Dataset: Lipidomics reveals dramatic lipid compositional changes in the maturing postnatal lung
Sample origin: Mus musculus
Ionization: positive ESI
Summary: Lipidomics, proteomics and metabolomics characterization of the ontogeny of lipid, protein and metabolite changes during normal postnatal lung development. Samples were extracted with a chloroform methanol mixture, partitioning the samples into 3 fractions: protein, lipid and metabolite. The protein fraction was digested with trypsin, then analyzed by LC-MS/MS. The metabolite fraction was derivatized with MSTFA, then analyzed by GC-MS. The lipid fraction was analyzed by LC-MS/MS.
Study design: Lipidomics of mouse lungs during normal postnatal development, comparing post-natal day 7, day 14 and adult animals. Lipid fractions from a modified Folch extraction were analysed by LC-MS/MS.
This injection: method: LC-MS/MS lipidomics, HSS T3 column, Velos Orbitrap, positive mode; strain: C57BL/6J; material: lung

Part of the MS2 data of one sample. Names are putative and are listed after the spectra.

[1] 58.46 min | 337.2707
{"mz_array": [91.0538,93.0694,95.0851,97.0643,97.1008,105.0694,107.0850,109.1007,111.0798,111.1164,119.0850,121.1005,123.1162,133.1004,135.1161,137.0952,137.1317,147.1160,149.1315,151.1471,161.1316,163.1472,175.1469,177.1628,189.1624,245.2249,263.2352,337.2718], "intensity_array": [2,5,21,2,7,2,5,15,1,2,4,7,10,6,5,1,4,4,4,2,5,4,3,1,2,5,12,100], "annotation": ["C7H7+","C7H9+","C7H11+","C6H9O+","C7H13+","C8H9+","C8H11+","C8H13+","C7H11O+","C8H15+","C9H11+","C9H13+","C9H15+","C10H13+","C10H15+","C9H13O+","C10H17+","C11H15+ (loss of C10H22O3)","C11H17+ (loss of C10H20O3)","C11H19+ (loss of C10H18O3)","C12H17+ (loss of C9H20O3)","C12H19+ (loss of C9H18O3)","C13H19+ (loss of C8H18O3)","C13H21+ (loss of C8H16O3)","C14H21+ (loss of C7H16O3)","C18H29+ (loss of C3H8O3)","C18H31O+ (loss of C3H6O2)","C21H37O3+ precursor"]}
[2] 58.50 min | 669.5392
{"mz_array": [93.0694,95.0850,109.1006,119.0847,121.1006,123.1161,131.0846,133.1001,135.1160,145.1000,147.1160,149.1310,175.1468,189.1624,201.1626,203.1779,215.1777,217.1933,297.2560,313.2502,315.2659,337.2707,339.2864,389.3024,577.4959,595.5004,651.5292,669.5401], "intensity_array": [3,8,7,4,6,3,5,4,6,5,4,3,3,3,5,8,5,6,4,14,19,13,5,5,5,3,7,100], "annotation": ["C7H9+","C7H11+","C8H13+","C9H11+","C9H13+","C9H15+","C10H11+","C10H13+","C10H15+","C11H13+","C11H15+","C11H17+","C13H19+","C14H21+","C15H21+","C15H23+","C16H23+","C16H25+","C22H33+","C22H33O+","C22H35O+","C21H37O3+","C21H39O3+","C25H41O3+","C40H65O2+ (loss of C3H8O3)","","C43H71O4+ (loss of H2O)","C43H73O5+ precursor"]}
[3] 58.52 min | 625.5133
{"mz_array": [91.0538,93.0694,95.0850,97.1007,105.0693,107.0849,109.1005,117.0691,119.0849,121.1004,123.1162,131.0847,133.1005,135.1159,145.1002,157.1001,159.1156,173.1314,185.1310,201.1621,213.1622,215.1776,269.2246,287.2351,295.2398,313.2498,339.2872,625.5143], "intensity_array": [10,10,31,10,14,8,19,11,8,12,9,17,10,11,12,7,10,8,9,7,8,7,12,14,10,24,16,100], "annotation": ["C7H7+","C7H9+","C7H11+","C7H13+","C8H9+","C8H11+","C8H13+","C9H9+","C9H11+","C9H13+","C9H15+","C10H11+","C10H13+","C10H15+","C11H13+","C12H13+","C12H15+","C13H17+","C14H17+","C15H21+","C16H21+","C16H23+","C20H29+","C20H31O+","C22H31+","C22H33O+","C21H39O3+","C41H69O4+ precursor"]}
[4] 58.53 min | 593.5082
{"mz_array": [93.0693,95.0851,97.1007,107.0851,109.1007,111.1163,119.0849,121.1006,123.1163,133.1005,135.1160,137.1316,147.1160,149.1315,151.1472,161.1315,163.1472,175.1470,189.1625,239.2350,245.2250,257.2459,263.2354,313.2720,337.2719,501.4631,575.4995,593.5103], "intensity_array": [12,76,49,20,63,19,17,31,37,27,24,23,26,22,11,26,20,18,12,18,34,19,49,66,100,10,12,23], "annotation": ["C7H9+","C7H11+","C7H13+","C8H11+","C8H13+","C8H15+","C9H11+","C9H13+","C9H15+","C10H13+","C10H15+","C10H17+","C11H15+","C11H17+","C11H19+","C12H17+","C12H19+","C13H19+","C14H21+","C16H31O+","C18H29+","C16H33O2+","C18H31O+","C19H37O3+","C21H37O3+","C34H61O2+ (loss of C3H8O3)","C37H67O4+ (loss of H2O)","C37H69O5+ precursor"]}
[5] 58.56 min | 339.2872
{"mz_array": [93.0694,95.0850,96.0886,97.0643,97.1007,99.0798,107.0849,109.1006,111.0800,111.1163,121.1005,123.1162,125.0952,125.1315,135.1160,137.1316,139.1107,149.1315,151.1470,153.1263,163.1472,165.1627,167.1418,177.1625,191.1785,247.2404,265.2514,339.2871], "intensity_array": [4,15,1,2,11,1,5,10,2,5,12,4,2,1,12,2,3,6,1,2,3,1,1,2,1,4,5,100], "annotation": ["C7H9+","C7H11+","","C6H9O+","C7H13+","C6H11O+","C8H11+","C8H13+","C7H11O+","C8H15+","C9H13+","C9H15+","C8H13O+","C9H17+","C10H15+","C10H17+","C9H15O+","C11H17+ (loss of C10H22O3)","C11H19+ (loss of C10H20O3)","C10H17O+ (loss of C11H22O2)","C12H19+ (loss of C9H20O3)","C12H21+ (loss of C9H18O3)","C11H19O+ (loss of C10H20O2)","C13H21+ (loss of C8H18O3)","C14H23+ (loss of C7H16O3)","C18H31+ (loss of C3H8O3)","C18H33O+ (loss of C3H6O2)","C21H39O3+ precursor"]}
[6] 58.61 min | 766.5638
{"mz_array": [184.0720,185.0757,186.0760,262.2508,263.2545,389.3017], "intensity_array": [100,11,11,10,9,12], "annotation": ["C5H15NO4P+","","","C18H32N+","","C25H41O3+"]}
[7] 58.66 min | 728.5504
{"mz_array": [93.0693,95.0851,109.1007,121.1006,123.1168,135.1156,146.9807,184.0721,266.2822,292.2986,294.3143,337.2718,339.2872,364.2601,365.3030,390.2755,392.2902], "intensity_array": [4,10,7,5,4,4,5,19,7,7,9,100,68,10,58,12,15], "annotation": ["","C7H11+","C8H13+","C9H13+","","C10H15+","","C5H15NO4P+","C18H36N+","C20H38N+","C20H40N+","C21H37O3+","C21H39O3+","","C23H41O3+","","C20H43NO4P+"]}
[8] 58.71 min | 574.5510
{"mz_array": [95.0850,109.1006,121.1002,123.1162,250.2511,262.2509,280.2620], "intensity_array": [13,9,3,5,11,100,18], "annotation": ["C7H11+","C8H13+","","C9H15+","C17H32N+","C18H32N+","C18H34NO+"]}
[9] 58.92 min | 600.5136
{"mz_array": [95.0851,97.1008,109.1005,121.1008,123.1166,135.1157,137.1317,149.1315,155.1419,163.1473,183.1737,236.2349,250.2519,252.2666,262.2510,263.2348,264.2666,265.2515,280.2611,282.2776,383.3126,411.3438,527.4789,545.4922], "intensity_array": [18,4,9,6,4,4,4,5,8,5,5,10,4,6,21,10,57,4,4,8,48,100,6,10], "annotation": ["C7H11+","C7H13+","C8H13+","C9H13+","C9H15+","","","C11H17+","C10H19O+","C12H19+","C12H23O+","C16H30N+","","C17H34N+","C18H32N+","C18H31O+","C18H34N+","C18H33O+","","C18H36NO+","C23H43O4+","C25H47O4+ (loss of C10H23NO2)","",""]}
[10] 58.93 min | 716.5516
{"mz_array": [184.0720,280.2983,325.2723,339.2871,353.3028,364.2591,378.2742], "intensity_array": [17,6,4,100,33,7,16], "annotation": ["C5H15NO4P+","C19H38N+","","C21H39O3+","C22H41O3+","C18H39NO4P+","C19H41NO4P+"]}
[11] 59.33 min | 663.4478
{"mz_array": [439.2000,495.2626,551.3242,607.3859,663.4469], "intensity_array": [23,100,57,19,4], "annotation": ["C26H32O4P+","C30H40O4P+ (loss of C12H24)","C34H48O4P+ (loss of C8H16)","C38H56O4P+ (loss of C4H8)","C42H64O4P+ precursor"]}
[12] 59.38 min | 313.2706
{"mz_array": [95.0851,97.1007,99.0799,103.0748,109.1006,111.1164,117.0903,123.1162,131.1053,137.1316,151.1468,165.1627,221.2257,239.2354,257.2458,295.2387,313.2720], "intensity_array": [13,4,1,2,8,1,1,4,1,2,1,1,1,4,11,1,100], "annotation": ["C7H11+","C7H13+","C6H11O+","C5H11O2+","C8H13+","C8H15+","C6H13O2+ (loss of C13H24O)","C9H15+ (loss of C10H22O3)","C7H15O2+ (loss of C12H22O)","C10H17+ (loss of C9H20O3)","C11H19+ (loss of C8H18O3)","C12H21+ (loss of C7H16O3)","C16H29+ (loss of C3H8O3)","C16H31O+ (loss of C3H6O2)","C16H33O2+ (loss of C3H4O)","","C19H37O3+ precursor"]}
[13] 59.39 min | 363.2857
{"mz_array": [91.0538,93.0694,95.0851,105.0693,107.0850,109.1006,119.0849,121.1005,123.1162,131.0848,133.1004,135.1160,137.1314,145.1002,147.1158,149.1315,159.1159,161.1313,163.1471,173.1314,175.1473,177.1626,187.1466,189.1626,191.1782,271.2405,289.2508,363.2870], "intensity_array": [18,45,89,19,37,53,20,48,20,22,18,34,9,16,13,20,11,8,20,15,9,13,12,8,9,22,37,100], "annotation": ["C7H7+","C7H9+","C7H11+","C8H9+","C8H11+","C8H13+","C9H11+","C9H13+","C9H15+","C10H11+","C10H13+","C10H15+","C10H17+","C11H13+","C11H15+","C11H17+","C12H15+","C12H17+","C12H19+","C13H17+ (loss of C10H22O3)","C13H19+ (loss of C10H20O3)","C13H21+ (loss of C10H18O3)","C14H19+ (loss of C9H20O3)","C14H21+ (loss of C9H18O3)","C14H23+ (loss of C9H16O3)","C20H31+ (loss of C3H8O3)","C20H33O+ (loss of C3H6O2)","C23H39O3+ precursor"]}
[14] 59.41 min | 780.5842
{"mz_array": [93.0693,95.0850,107.0850,109.1006,121.1004,135.1160,266.2823,364.2589,391.3180,417.3337], "intensity_array": [5,8,5,4,7,5,14,21,7,100], "annotation": ["C7H9+","C7H11+","C8H11+","C8H13+","C9H13+","C10H15+","C18H36N+","C18H39NO4P+","C25H43O3+","C27H45O3+"]}
[15] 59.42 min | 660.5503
{"mz_array": [92.9600,95.0854,106.8777,109.1000,119.0855,135.1139,159.1159,166.9996,183.1150,185.1313,201.1618,205.8467,239.0132,267.2072,295.2406,313.2714,341.3031,346.1285,367.2136,387.2880,394.3969,427.0718,469.8293,574.1110,620.6217], "intensity_array": [6,14,6,8,7,6,11,5,6,5,10,6,5,10,11,100,35,5,7,17,5,6,6,6,5], "annotation": ["","C7H11+","","C8H13+","C9H11+","","C12H15+","","C14H15+","C14H17+","C15H21+","","","","C22H31+","C19H37O3+","C21H41O3+","","","C25H39O3+","","","","",""]}
[16] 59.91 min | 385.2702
{"mz_array": [91.0538,93.0694,95.0487,95.0850,97.0643,105.0693,107.0849,109.0642,109.1007,117.0692,119.0849,121.1005,129.0540,129.0692,131.0847,133.1004,135.1160,143.0847,145.1002,147.1160,157.1002,159.1157,161.1314,171.1158,173.1314,185.1310,293.2238,385.2714], "intensity_array": [100,96,12,56,11,74,53,17,24,48,78,35,11,24,70,47,12,21,46,25,17,25,14,15,11,11,11,69], "annotation": ["C7H7+","C7H9+","C6H7O+","C7H11+","C6H9O+","C8H9+","C8H11+","C7H9O+","C8H13+","C9H9+","C9H11+","C9H13+","C6H9O3+","C10H9+","C10H11+","C10H13+","C10H15+","C11H11+","C11H13+","C11H15+","C12H13+","C12H15+","C12H17+","C13H15+","C13H17+","C14H17+","C22H29+ (loss of C3H8O3)","C25H37O3+ precursor"]}
[17] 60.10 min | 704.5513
{"mz_array": [95.0850,109.1006,184.0721,185.0755,257.2458,294.3136,313.2718,341.3031,392.2898], "intensity_array": [5,4,53,5,6,12,100,15,16], "annotation": ["C7H11+","C8H13+","C5H15NO4P+","","C16H33O2+","C20H40N+","C19H37O3+","C21H41O3+","C20H43NO4P+"]}
[18] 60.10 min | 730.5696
{"mz_array": [95.0851,97.1006,109.1006,135.1160,184.0720,266.2823,293.2817,313.2721,339.2867,364.2590,367.3182], "intensity_array": [4,4,4,3,30,13,4,4,12,17,100], "annotation": ["C7H11+","","","","C5H15NO4P+","C18H36N+","C20H37O+","","C21H39O3+","C18H39NO4P+","C23H43O3+"]}
[19] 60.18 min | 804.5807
{"mz_array": [91.0538,93.0694,95.0851,107.0851,117.0694,119.0850,120.9655,121.1005,124.9992,131.0849,133.1004,145.1003,164.0073,184.0722,185.0756,322.3448,385.2714,420.3215], "intensity_array": [8,8,5,5,4,7,4,4,3,6,4,4,4,100,4,15,68,20], "annotation": ["C7H7+","C7H9+","C7H11+","C8H11+","C9H9+","C9H11+","","C9H13+","","C10H11+","C10H13+","C11H13+","","C5H15NO4P+","","C22H44N+","C25H37O3+","C22H47NO4P+"]}
[20] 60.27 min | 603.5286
{"mz_array": [93.0694,95.0852,105.0693,109.1009,119.0849,121.1005,131.0847,133.1005,135.1160,145.1000,147.1158,149.1315,159.1160,175.1470,189.1624,203.1780,205.1940,215.1788,217.1936,231.2092,287.2350,287.2718,297.2560,315.2661,333.2767,389.3028,391.3181,603.5296], "intensity_array": [4,9,5,6,8,10,6,10,8,5,6,5,5,5,8,31,5,5,28,7,11,5,26,100,10,29,7,26], "annotation": ["C7H9+","C7H11+","C8H9+","C8H13+","C9H11+","C9H13+","C10H11+","C10H13+","C10H15+","C11H13+","C11H15+","C11H17+","C12H15+","C13H19+","C14H21+","C15H23+","C15H25+","C16H23+","C16H25+","C17H27+","C20H31O+","C21H35+","C22H33+","C22H35O+","C22H37O2+","C25H41O3+","C25H43O3+","C39H71O4+ precursor"]}
[21] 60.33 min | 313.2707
{"mz_array": [95.0851,97.1007,103.0749,109.1007,111.1163,117.0909,123.1162,137.1318,145.1211,151.1472,165.1632,187.1680,221.2256,239.2354,257.2460,313.2721], "intensity_array": [13,4,2,8,1,1,5,2,1,1,1,1,1,4,12,100], "annotation": ["C7H11+","C7H13+","C5H11O2+","C8H13+","C8H15+","C6H13O2+ (loss of C13H24O)","C9H15+ (loss of C10H22O3)","C10H17+ (loss of C9H20O3)","C8H17O2+ (loss of C11H20O)","C11H19+ (loss of C8H18O3)","C12H21+ (loss of C7H16O3)","C11H23O2+ (loss of C8H14O)","C16H29+ (loss of C3H8O3)","C16H31O+ (loss of C3H6O2)","C16H33O2+ (loss of C3H4O)","C19H37O3+ precursor"]}
[22] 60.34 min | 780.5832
{"mz_array": [91.0538,93.0694,95.0850,105.0695,107.0849,109.1006,119.0850,121.1005,135.1159,184.0720,294.3138,389.3026,392.2898,417.3344], "intensity_array": [4,4,7,4,4,4,4,6,4,4,14,100,21,4], "annotation": ["","C7H9+","C7H11+","","","","C9H11+","C9H13+","","","C20H40N+","C25H41O3+","C20H43NO4P+","C27H45O3+"]}

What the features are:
1 (337.2707): Ion formula C21H37O3+; adduct and structure open.
2 (669.5392): Tentative composition C43H73O5+.
3 (625.5133): C41H69O4+; most likely C41H70O5 as [M+H-H2O]+. No structure assigned. Likely class: Glycerolipids. (p = 0.95)
4 (593.5082): C37H69O5+; most likely C37H68O5 as [M+H]+. No structure assigned. Likely class: Glycerolipids. (p = 0.98)
5 (339.2872): Ion formula C21H39O3+; adduct and structure open. (p = 1.00)
6 (766.5638): ether phosphatidylcholine; PC O-36:5; C44H80NO7P; [M+H]+.
7 (728.5504): C41H79NO7P+; most likely C41H78NO7P as [M+H]+. No structure assigned. Likely class: Glycerophospholipids.
8 (574.5510): Ion formula C38H72NO2+; adduct and structure open. Likely class: Fatty Acyls.
9 (600.5136): Ion formula C35H70NO6+; adduct and structure open. Likely class: Glycerolipids.
10 (716.5516): C40H79NO7P+; most likely C40H78NO7P as [M+H]+. No structure assigned. Likely class: Glycerophospholipids.
11 (663.4478): Neutral formula C42H63O4P ([M+H]+); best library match Tris(2,4-di-tert-butylphenyl)phosphate, SMILES O(c1ccc(C(C)(C)C)cc1C(C)(C)C)P(=O)(Oc1ccc(C(C)(C)C)cc1C(C)(C)C)Oc1ccc(C(C)(C)C)cc1C(C)(C)C. (Organic acids and derivatives > Organic phosphoric acids and derivatives)
12 (313.2706): Ion formula C19H37O3+; adduct and structure open. Likely class: Glycerolipids.
13 (363.2857): Ion formula C23H39O3+; adduct and structure open. Likely class: Glycerolipids. (p = 1.00)
14 (780.5842): Ion formula C45H83NO7P+; adduct and structure open. Likely class: Glycerophospholipids.
15 (660.5503): C41H74NO5+; most likely C41H70O5 as [M+NH4]+. No structure assigned. Likely class: Glycerolipids. (p = 0.98)
16 (385.2702): Ion formula C25H37O3+; adduct and structure open.
17 (704.5513): ether phosphatidylcholine; PC O-31:1; C39H78NO7P; [M+H]+. Only the total of carbons and double bonds is known.
18 (730.5696): Ion formula C41H81NO7P+; adduct and structure open. Likely class: Glycerophospholipids. (p = 0.99)
19 (804.5807): Ion formula C47H83NO7P+; adduct and structure open. Likely class: Glycerophospholipids. (p = 1.00)
20 (603.5286): Ion formula C39H71O4+; adduct and structure open. Likely class: Glycerolipids.
21 (313.2707): Ion formula C19H37O3+; adduct and structure open. Likely class: Glycerolipids.
22 (780.5832): Ion formula C45H83NO7P+; adduct and structure open. Likely class: Glycerophospholipids. (p = 1.00)
